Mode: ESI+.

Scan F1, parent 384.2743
strong (>30%): 55.0547 [C4H7+] 67.0546 [C5H7+] 69.0702 [C5H9+] 71.0858 [C5H11+] 79.0544 [C6H7+] 81.0701 [C6H9+] 83.0856 [C6H11+] 91.0543 [C7H7+] 93.0699 [C7H9+] 95.0492 [C6H7O+] 95.0856 [C7H11+] 97.0648 [C6H9O+] 99.0806 [C6H11O+] 105.0700 [C8H9+] 107.0492 [C7H7O+] 107.0856 [C8H11+] 109.0649 [C7H9O+] 109.1013 [C8H13+] 111.0805 [C7H11O+] 117.0699 [C9H9+] 119.0857 [C9H11+] 121.0649 [C8H9O+] 121.1011 [C9H13+] 123.0805 [C8H11O+] 125.0962 [C8H13O+] 131.0857 [C10H11+] 133.1012 [C10H13+] 135.0803 [C9H11O+] 137.0959 [C9H13O+] 139.0756 [C8H11O2+] 149.0962 [C10H13O+] 161.0959 [C11H13O+] 167.0707 [C9H11O3+] 179.1434 [C12H19O+] 317.2108 [C20H29O3+ (CH9NO2 lost)] 335.1860
Result: Ion formula C21H38NO5+; adduct and structure open. RT = 244 s

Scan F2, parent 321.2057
strong (>30%): 67.0546 [C5H7+] 69.0702 [C5H9+] 71.0858 [C5H11+] 79.0545 [C6H7+] 81.0701 [C6H9+] 85.1013 [C6H13+] 91.0543 [C7H7+] 93.0700 [C7H9+] 95.0856 [C7H11+] 105.0700 [C8H9+] 107.0492 [C7H7O+] 107.0856 [C8H11+] 109.0648 [C7H9O+] 109.1012 [C8H13+] 113.0962 [C7H13O+] 119.0856 [C9H11+] 121.0649 [C8H9O+] 121.1012 [C9H13+] 131.0856 [C10H11+] 133.1013 [C10H13+] 135.0805 [C9H11O+] 145.1013 [C11H13+] 147.0805 [C10H11O+] 147.1169 [C11H15+] 157.1014 [C12H13+] 159.0806 [C11H11O+] 163.0756 [C10H11O2+] 163.1118 [C11H15O+] 173.0963 [C12H13O+] 175.1118 [C12H15O+] 205.1226 [C13H17O2+] 219.1386 [C14H19O2+] 271.1690 [C18H23O2+ (CH6O2 lost)] 289.1795 [C18H25O3+ (CH4O lost)] 303.1961 [C19H27O3+ (H2O lost)] 321.2062 [C19H29O4+ (precursor)]
Result: Ion formula C19H29O4+; adduct and structure open. RT = 245 s

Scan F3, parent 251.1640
strong (>30%): 251.1643 [C15H23O3+ (precursor)]
medium (5-30%): 67.0546 [C5H7+] 71.0859 [C5H11+] 79.0545 [C6H7+] 81.0701 [C6H9+] 93.0699 [C7H9+] 95.0856 [C7H11+] 107.0857 [C8H11+] 109.0649 [C7H9O+] 109.1013 [C8H13+] 119.0858 [C9H11+] 121.1014 [C9H13+] 123.0805 [C8H11O+] 131.0852 [C10H11+] 135.1171 [C10H15+]
weak (<5%): 55.0546 [C4H7+] 57.0340 [C3H5O+] 69.0703 [C5H9+] 91.0544 [C7H7+] 95.0490 [C6H7O+] 99.0802 [C6H11O+] 105.0699 [C8H9+] 107.0492 [C7H7O+] 117.0699 [C9H9+] 121.0649 [C8H9O+] 123.1168 [C9H15+] 133.1011 [C10H13+] 135.0805 [C9H11O+] 145.1017 [C11H13+] 149.0960 [C10H13O+] 159.0806 163.1119 [C11H15O+ (C4H8O2 lost)] 173.1329 [C13H17+ (C2H6O3 lost)] 215.1797 219.1392 [C14H19O2+ (CH4O lost)] 233.1541 [C15H21O2+ (H2O lost)]
Result: Ion formula C15H23O3+; adduct and structure open. RT = 245 s

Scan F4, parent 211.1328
strong (>30%): 81.0337 [C5H5O+]
medium (5-30%): 55.0547 [C4H7+] 67.0546 [C5H7+] 69.0701 [C5H9+] 79.0545 [C6H7+] 81.0700 [C6H9+] 83.0493 [C5H7O+] 83.0856 [C6H11+] 91.0542 [C7H7+] 93.0699 [C7H9+] 95.0492 [C6H7O+] 95.0855 [C7H11+] 97.0649 [C6H9O+] 97.1012 [C7H13+] 105.0699 [C8H9+] 107.0492 [C7H7O+] 107.0856 [C8H11+] 109.0648 [C7H9O+] 109.1013 [C8H13+] 111.0803 [C7H11O+] 119.0856 [C9H11+ (C3H8O3 lost)] 129.0700 [C10H9+ (C2H10O3 lost)] 131.0856 [C10H11+ (C2H8O3 lost)] 133.1013 [C10H13+ (C2H6O3 lost)] 147.1170 [C11H15+ (CH2O2 + H2O lost)] 151.1119 [C10H15O+ (C2H4O2 lost)] 157.1014 [C12H13+ (3 H2O lost)] 161.0964 [C11H13O+ (CH6O2 lost)] 175.1120 [C12H15O+ (2 H2O lost)] 179.1067 [C11H15O2+ (CH4O lost)] 193.1224 [C12H17O2+ (H2O lost)] 211.1328 [C12H19O3+ (precursor)]
weak (<5%): 71.0495 [C4H7O+] 121.1014 [C9H13+ (C3H6O3 lost)] 149.0962 [C10H13O+ (C2H6O2 lost)] 165.1275 [C11H17O+ (CH2O2 lost)]
Result: Ion formula C12H19O3+; adduct and structure open. RT = 245 s

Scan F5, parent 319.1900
strong (>30%): 57.0340 [C3H5O+] 67.0546 [C5H7+] 69.0702 [C5H9+] 79.0544 [C6H7+] 81.0700 [C6H9+] 85.0649 [C5H9O+] 91.0542 [C7H7+] 93.0699 [C7H9+] 105.0699 [C8H9+] 109.0648 [C7H9O+] 111.0441 [C6H7O2+] 117.0699 [C9H9+] 119.0856 [C9H11+] 129.0698 [C10H9+] 131.0856 [C10H11+] 133.1012 [C10H13+] 135.0805 [C9H11O+] 143.0857 [C11H11+] 145.1011 [C11H13+] 147.0805 [C10H11O+] 155.0856 [C12H11+] 157.1013 [C12H13+] 161.0962 [C11H13O+] 169.1012 [C13H13+] 213.1277 [C15H17O+] 287.1629 [C18H23O3+ (CH4O lost)] 319.1900 [C19H27O4+ (precursor)]
medium (5-30%): 97.0648 [C6H9O+] 107.0856 [C8H11+] 141.0698 [C11H9+] 167.0855 [C13H11+] 171.1167 [C13H15+] 181.1012 187.1117 [C13H15O+] 195.1169 197.0964
Result: Ion formula C19H27O4+; adduct and structure open. RT = 246 s

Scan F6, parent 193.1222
strong (>30%): 193.1224 [C12H17O2+ (precursor)]
medium (5-30%): 79.0544 [C6H7+] 81.0336 [C5H5O+] 91.0543 [C7H7+] 93.0699 [C7H9+] 95.0492 [C6H7O+ (C6H10O lost)] 105.0700 [C8H9+ (C4H8O2 lost)] 119.0856 [C9H11+ (C3H6O2 lost)] 123.0441 [C7H7O2+ (C5H10 lost)] 133.1011 [C10H13+ (C2H4O2 lost)] 135.0441 [C8H7O2+ (C4H10 lost)] 147.0805 [C10H11O+ (C2H6O lost)] 165.0911 [C10H13O2+ (C2H4 lost)]
weak (<5%): 58.0657 67.0546 [C5H7+] 69.0703 [C5H9+] 81.0700 [C6H9+] 83.0494 [C5H7O+] 83.0857 [C6H11+] 95.0855 [C7H11+ (C5H6O2 lost)] 99.0440 [C5H7O2+ (C7H10 lost)] 107.0490 [C7H7O+ (C5H10O lost)] 107.0856 [C8H11+ (C4H6O2 lost)] 109.0649 [C7H9O+ (C5H8O lost)] 111.0441 [C6H7O2+ (C6H10 lost)] 121.1010 [C9H13+ (C3H4O2 lost)] 129.0697 [C10H9+ (C2H8O2 lost)] 131.0858 [C10H11+ (C2H6O2 lost)] 133.0649 [C9H9O+ (C3H8O lost)] 135.1169 [C10H15+ (C2H2O2 lost)] 137.0960 [C9H13O+ (C3H4O lost)] 147.1169 [C11H15+ (CH2O2 lost)] 157.1013 [C12H13+ (2 H2O lost)] 175.0753 175.1113 [C12H15O+ (H2O lost)] 175.1478
Result: Ion formula C12H17O2+; adduct and structure open. RT = 248 s.
Structure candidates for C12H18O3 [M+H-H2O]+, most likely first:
  2-furan-octanoic acid, O=C(O)CCCCCCCc1ccco1: 14%
  Jasmonic acid, CCC=CCC1C(=O)CCC1CC(=O)O: 7%
  other: 79%

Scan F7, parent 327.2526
strong (>30%): 67.0545 [C5H7+] 71.0858 [C5H11+] 81.0700 [C6H9+] 83.0856 [C6H11+] 93.0699 [C7H9+] 95.0855 [C7H11+] 107.0855 [C8H11+] 109.1012 [C8H13+] 111.0804 [C7H11O+] 121.1011 [C9H13+] 133.1011 [C10H13+] 277.2156 [C18H29O2+ (CH6O2 lost)] 295.2261 [C18H31O3+ (CH4O lost)]
medium (5-30%): 55.0183 55.0547 [C4H7+] 69.0702 [C5H9+] 79.0544 [C6H7+] 91.0542 [C7H7+] 97.0648 [C6H9O+] 97.1012 [C7H13+] 99.0804 105.0698 [C8H9+] 119.0855 [C9H11+] 123.1168 [C9H15+] 125.0961 [C8H13O+] 135.1168 [C10H15+] 137.0961 [C9H13O+] 139.1117 [C9H15O+] 147.1168 [C11H15+] 149.0961 149.1325 [C11H17+] 151.1118 [C10H15O+] 161.1325 [C12H17+] 165.1275 [C11H17O+] 259.2053 309.2416
Result: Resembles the [M+H-H2O]+ spectrum of FA 18:1;O methyl ester (m/z 295.2632); the precursor differs by +O2. That gives C19H35O4+. The scaffold is a hypothesis. RT = 249 s

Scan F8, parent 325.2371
strong (>30%): 81.0700 [C6H9+] 93.0699 [C7H9+] 95.0855 [C7H11+] 97.1012 [C7H13+] 107.0855 [C8H11+] 125.0961 [C8H13O+] 133.1011 [C10H13+] 149.0962 [C10H13O+] 275.2000 [C18H27O2+ (CH6O2 lost)] 307.2262 [C19H31O3+ (H2O lost)]
medium (5-30%): 55.0547 [C4H7+] 67.0545 [C5H7+] 69.0702 [C5H9+] 71.0858 79.0544 [C6H7+] 83.0856 [C6H11+] 91.0542 [C7H7+] 95.0491 [C6H7O+] 97.0648 [C6H9O+] 99.0804 105.0699 [C8H9+] 109.1012 [C8H13+] 119.0855 [C9H11+] 121.1012 [C9H13+] 131.0855 [C10H11+] 135.0805 [C9H11O+] 135.1168 [C10H15+] 145.1013 [C11H13+] 147.1168 [C11H15+] 159.1170 [C12H15+] 163.1118 [C11H15O+] 203.1276 215.1432 257.1898 [C18H25O+ (CH8O3 lost)] 289.1795 293.2104 [C18H29O3+ (CH4O lost)]
Result: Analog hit: FA 18:2;O3 | [M+H-H2O]+ | delta +14.0157 | +CH2. That gives C19H33O4+. The link is tentative. RT = 249 s

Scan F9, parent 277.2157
strong (>30%): 79.0544 [C6H7+] 81.0700 [C6H9+] 93.0699 [C7H9+] 107.0855 [C8H11+] 121.1012 [C9H13+] 135.1168 [C10H15+] 277.2157 [C18H29O2+ (precursor)]
medium (5-30%): 55.0547 [C4H7+] 57.0703 [C4H9+] 67.0545 [C5H7+] 69.0702 [C5H9+] 83.0856 [C6H11+] 91.0542 [C7H7+] 95.0855 [C7H11+] 97.1011 [C7H13+] 105.0699 [C8H9+] 109.1012 [C8H13+] 119.0855 [C9H11+] 131.0855 [C10H11+] 133.1011 [C10H13+] 147.1168 [C11H15+] 149.1325 [C11H17+] 159.1168 [C12H15+] 161.1325 [C12H17+] 163.1481 [C12H19+]
weak (<5%): 95.0491 [C6H7O+] 117.0699 [C9H9+] 123.1168 [C9H15+] 145.1012 [C11H13+] 171.1167 173.1324 175.1480 [C13H19+] 185.1325 221.1535 [C14H21O2+ (C4H8 lost)] 235.1691 [C15H23O2+ (C3H6 lost)] 259.2054 [C18H27O+ (H2O lost)]
Result: Ion formula C18H29O2+; adduct and structure open. May be an in-source fragment. RT = 250 s

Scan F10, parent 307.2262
strong (>30%): 67.0545 [C5H7+] 71.0858 79.0544 [C6H7+] 81.0700 [C6H9+] 91.0542 [C7H7+] 93.0699 [C7H9+] 95.0491 [C6H7O+] 95.0855 [C7H11+] 97.1012 [C7H13+] 99.0804 [C6H11O+] 105.0699 [C8H9+] 107.0855 [C8H11+] 119.0855 [C9H11+] 125.0961 [C8H13O+] 133.1011 [C10H13+] 149.0961 [C10H13O+] 149.1324 [C11H17+] 151.1117 [C10H15O+] 159.1168 [C12H15+] 177.1274 [C12H17O+] 275.2000 [C18H27O2+ (CH4O lost)] 307.2260 [C19H31O3+ (precursor)]
medium (5-30%): 55.0547 [C4H7+] 69.0701 [C5H9+] 83.0856 [C6H11+] 107.0491 [C7H7O+] 109.0648 [C7H9O+] 109.1012 [C8H13+] 121.1012 [C9H13+] 131.0855 [C10H11+] 135.0804 [C9H11O+] 145.1012 [C11H13+] 147.1168 [C11H15+] 161.0960 163.1117 [C11H15O+] 257.1898
Result: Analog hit: FA 18:3;O2 | [M+H-H2O]+ | delta +14.0157 | +CH2. Ion formula C19H31O3+. Suggests one more CH2 (methylated form or homolog). Treat the relationship as a lead only. Possibly an in-source product of F8. RT = 251 s

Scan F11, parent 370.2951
strong (>30%): 55.0547 [C4H7+] 67.0546 [C5H7+] 69.0702 [C5H9+] 71.0858 [C5H11+] 79.0544 [C6H7+] 81.0700 [C6H9+] 83.0856 [C6H11+] 91.0542 [C7H7+] 93.0699 [C7H9+] 95.0492 [C6H7O+] 95.0856 [C7H11+] 97.1012 [C7H13+] 99.0804 [C6H11O+] 105.0700 [C8H9+] 107.0856 [C8H11+] 109.1013 [C8H13+] 111.0805 [C7H11O+] 119.0855 [C9H11+] 121.1012 [C9H13+] 125.0961 [C8H13O+] 133.1012 [C10H13+] 135.1167 [C10H15+] 139.1116 [C9H15O+] 147.1170 [C11H15+] 151.1117 [C10H15O+] 165.1275 [C11H17O+] 221.1542 277.2162 [C18H29O2+ (C3H11NO2 lost)] 321.2419 [C20H33O3+ (CH7NO lost)] 351.2541
medium (5-30%): 97.0650 [C6H9O+] 107.0493 [C7H7O+] 137.0963 [C9H13O+] 139.0756 [C8H11O2+] 163.1117 [C11H15O+] 275.1999 [C18H27O2+ (C3H13NO2 lost)]
Result: Likely formula C21H36O4 ([M+NH4]+, ion C21H40NO4+). RT = 253 s

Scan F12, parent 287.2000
strong (>30%): 91.0542 [C7H7+] 117.0699 [C9H9+] 129.0698 [C10H9+] 131.0855 [C10H11+] 143.0856 [C11H11+] 145.1012 [C11H13+] 157.1013 [C12H13+] 171.1168 [C13H15+] 287.1999 [C19H27O2+ (precursor)]
medium (5-30%): 55.0547 [C4H7+] 67.0546 [C5H7+] 69.0702 [C5H9+] 79.0544 [C6H7+] 81.0700 [C6H9+] 85.0649 [C5H9O+] 93.0699 [C7H9+] 95.0855 [C7H11+] 105.0699 [C8H9+] 119.0856 [C9H11+] 141.0698 [C11H9+] 155.0855 [C12H11+] 159.1169 [C12H15+] 167.0856 169.1012 [C13H13+] 173.0961 [C12H13O+] 173.1324 [C13H17+] 181.1012 183.1168 [C14H15+] 185.0962 [C13H13O+] 185.1324 [C14H17+] 195.1169 199.1117 [C14H15O+ (C5H12O lost)] 211.1481 [C16H19+ (C3H8O2 lost)] 213.1637 [C16H21+ (C3H6O2 lost)] 237.1638 [C18H21+ (CH6O2 lost)] 255.1741 [C18H23O+ (CH4O lost)]
Result: Ion formula C19H27O2+; adduct and structure open. RT = 254 s

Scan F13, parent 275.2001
strong (>30%): 133.1012 [C10H13+] 219.1745 [C15H23O+ (C3H4O lost)] 275.2002 [C18H27O2+ (precursor)]
medium (5-30%): 55.0547 [C4H7+] 57.0340 [C3H5O+] 67.0545 [C5H7+] 69.0701 [C5H9+] 79.0544 [C6H7+] 81.0700 [C6H9+] 83.0857 [C6H11+] 91.0542 [C7H7+] 93.0699 [C7H9+] 95.0855 [C7H11+] 105.0699 [C8H9+] 107.0491 [C7H7O+] 107.0855 [C8H11+] 109.1012 [C8H13+] 117.0698 [C9H9+] 119.0856 [C9H11+] 121.0648 [C8H9O+] 121.1011 [C9H13+] 123.0806 [C8H11O+] 131.0856 [C10H11+] 135.1169 [C10H15+] 145.1012 [C11H13+] 147.1168 [C11H15+] 149.0962 [C10H13O+] 159.1170 [C12H15+] 161.0961 [C11H13O+] 161.1324 [C12H17+] 163.1118 [C11H15O+] 173.1326 [C13H17+] 177.1274 [C12H17O+ (C6H10O lost)] 229.1952 [C17H25+ (CH2O2 lost)] 239.1792 [C18H23+ (2 H2O lost)] 257.1898 [C18H25O+ (H2O lost)]
Result: Ion formula C18H27O2+; adduct and structure open. Likely class: Fatty Acyls. RT = 255 s

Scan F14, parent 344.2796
strong (>30%): 67.0546 [C5H7+] 71.0858 [C5H11+] 81.0700 [C6H9+] 83.0857 [C6H11+] 93.0699 [C7H9+] 95.0856 [C7H11+] 99.0805 [C6H11O+] 107.0856 [C8H11+] 109.1012 [C8H13+] 111.0805 [C7H11O+] 121.1012 [C9H13+] 125.0961 [C8H13O+] 161.1326 [C12H17+] 189.1123 [C9H17O4+] 259.2056 [C18H27O+ (CH11NO3 lost)] 277.2158 [C18H29O2+ (CH9NO2 lost)] 291.2313 [C19H31O2+ (2 H2O + NH3 lost)]
medium (5-30%): 55.0547 [C4H7+] 69.0702 [C5H9+] 79.0544 [C6H7+] 97.1012 [C7H13+] 119.0855 [C9H11+] 123.1169 [C9H15+] 133.1013 [C10H13+] 135.1168 [C10H15+] 139.0753 [C8H11O2+] 145.1013 [C11H13+] 147.1169 [C11H15+] 149.1326 [C11H17+] 151.1117 [C10H15O+] 157.0860 [C8H13O3+] 163.1118 [C11H15O+] 179.1432 [C12H19O+] 205.0836 293.2105 309.2418 [C19H33O3+ (H2O + NH3 lost)]
Result: Likely formula C19H34O4 ([M+NH4]+, ion C19H38NO4+). RT = 255 s

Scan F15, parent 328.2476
strong (>30%): 55.0183 [C3H3O+] 125.0961 [C8H13O+] 293.2106 [C18H29O3+ (H2O + NH3 lost)]
medium (5-30%): 55.0547 [C4H7+] 67.0545 [C5H7+] 69.0702 [C5H9+] 79.0544 [C6H7+] 81.0700 [C6H9+] 83.0856 [C6H11+] 91.0542 [C7H7+] 93.0699 [C7H9+] 95.0491 [C6H7O+] 95.0855 [C7H11+] 97.1012 [C7H13+] 105.0699 [C8H9+] 107.0491 [C7H7O+] 107.0855 [C8H11+] 109.1012 [C8H13+] 119.0856 [C9H11+] 121.1012 [C9H13+] 123.1168 [C9H15+] 131.0855 [C10H11+] 133.1012 [C10H13+] 135.0804 [C9H11O+] 135.1168 [C10H15+] 137.0961 [C9H13O+] 145.1013 [C11H13+] 149.0962 [C10H13O+] 149.1326 [C11H17+] 151.1118 [C10H15O+] 159.1169 [C12H15+] 163.1117 [C11H15O+] 177.1274 [C12H17O+] 191.1430 257.1898 [C18H25O+ (H9NO3 lost)] 275.2001 [C18H27O2+ (2 H2O + NH3 lost)]
Result: Likely formula C18H30O4 ([M+NH4]+, ion C18H34NO4+). RT = 256 s

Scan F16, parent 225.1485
strong (>30%): 81.0337 [C5H5O+] 83.0857 [C6H11+] 95.0492 [C6H7O+] 193.1224 [C12H17O2+ (CH4O lost)]
medium (5-30%): 55.0547 [C4H7+] 67.0546 [C5H7+] 69.0338 [C4H5O+] 69.0702 [C5H9+] 79.0544 [C6H7+] 81.0700 [C6H9+] 83.0493 [C5H7O+] 91.0542 [C7H7+] 93.0699 [C7H9+] 95.0855 [C7H11+] 97.1012 [C7H13+] 105.0699 [C8H9+] 107.0492 [C7H7O+] 107.0855 [C8H11+] 109.0648 [C7H9O+] 111.0804 [C7H11O+] 119.0856 [C9H11+] 121.1011 [C9H13+] 129.0698 [C10H9+ (C3H12O3 lost)] 131.0856 [C10H11+ (C3H10O3 lost)] 133.1012 [C10H13+ (C3H8O3 lost)] 147.1168 [C11H15+ (C2H6O3 lost)] 149.0962 [C10H13O+ (C3H8O2 lost)] 157.1013 [C12H13+ (CH8O3 lost)] 175.1118 [C12H15O+ (CH6O2 lost)]
weak (<5%): 97.0648 [C6H9O+] 111.0441 133.0649 147.0804 [C10H11O+ (C3H10O2 lost)] 165.1276 [C11H17O+ (C2H4O2 lost)] 194.1257 225.1476 [C13H21O3+ (precursor)]
Result: Ion formula C13H21O3+; adduct and structure open. RT = 258 s

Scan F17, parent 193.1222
strong (>30%): 81.0337 [C5H5O+] 95.0492 [C6H7O+ (C6H10O lost)]
medium (5-30%): 55.0547 [C4H7+] 67.0546 [C5H7+] 79.0544 [C6H7+] 81.0700 [C6H9+] 83.0856 [C6H11+] 91.0543 [C7H7+] 93.0699 [C7H9+] 105.0699 [C8H9+ (C4H8O2 lost)] 107.0491 [C7H7O+ (C5H10O lost)] 107.0856 [C8H11+ (C4H6O2 lost)] 109.0648 [C7H9O+ (C5H8O lost)] 119.0855 [C9H11+ (C3H6O2 lost)] 121.1012 [C9H13+ (C3H4O2 lost)] 129.0699 [C10H9+ (C2H8O2 lost)] 131.0857 [C10H11+ (C2H6O2 lost)] 133.0648 [C9H9O+ (C3H8O lost)] 133.1010 [C10H13+ (C2H4O2 lost)] 135.0441 [C8H7O2+ (C4H10 lost)] 147.0805 [C10H11O+ (C2H6O lost)] 147.1168 [C11H15+ (CH2O2 lost)] 149.0962 [C10H13O+ (C2H4O lost)] 157.1012 [C12H13+ (2 H2O lost)] 175.1118 [C12H15O+ (H2O lost)] 193.1224 [C12H17O2+ (precursor)]
weak (<5%): 57.0339 69.0701 83.0493 [C5H7O+] 95.0856 97.0284 [C5H5O2+ (C7H12 lost)] 111.0442 111.0803 [C7H11O+ (C5H6O lost)] 142.0777 165.0909 [C10H13O2+ (C2H4 lost)] 165.1272
Result: Ion formula C12H17O2+; adduct and structure open. May be an in-source fragment. Co-elutes with F16, which gives this ion as a fragment: possibly formed in the source. RT = 259 s

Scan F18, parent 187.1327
strong (>30%): 67.0546 [C5H7+] 109.1013 [C8H13+ (C2H6O3 lost)]
medium (5-30%): 81.0701 [C6H9+] 83.0857 [C6H11+] 95.0856 [C7H11+ (C3H8O3 lost)] 119.0856 [C9H11+ (CH8O3 lost)] 155.1068 [C9H15O2+ (CH4O lost)] 173.1173 [C9H17O3+ (CH2 lost)]
weak (<5%): 55.0547 57.0339 59.0496 [C3H7O+] 68.0579 69.0701 71.0495 85.0649 88.0217 91.0542 93.0699 107.0853 110.1046 111.0805 137.0961 [C9H13O+ (CH6O2 lost)]
Result: Likely formula C10H18O3 ([M+H]+, ion C10H19O3+). RT = 259 s.
Structure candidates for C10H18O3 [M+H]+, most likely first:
  Methyl 9-oxononanoate, COC(=O)CCCCCCCC=O: 33%
  other: 67%

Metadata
Source given for the study: environmental samples
MS platform: Q Exactive
Preparation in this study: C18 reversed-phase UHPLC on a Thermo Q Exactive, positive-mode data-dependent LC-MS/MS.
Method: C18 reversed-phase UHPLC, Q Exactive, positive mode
Project: EMP 500 Metabolomics
Keywords: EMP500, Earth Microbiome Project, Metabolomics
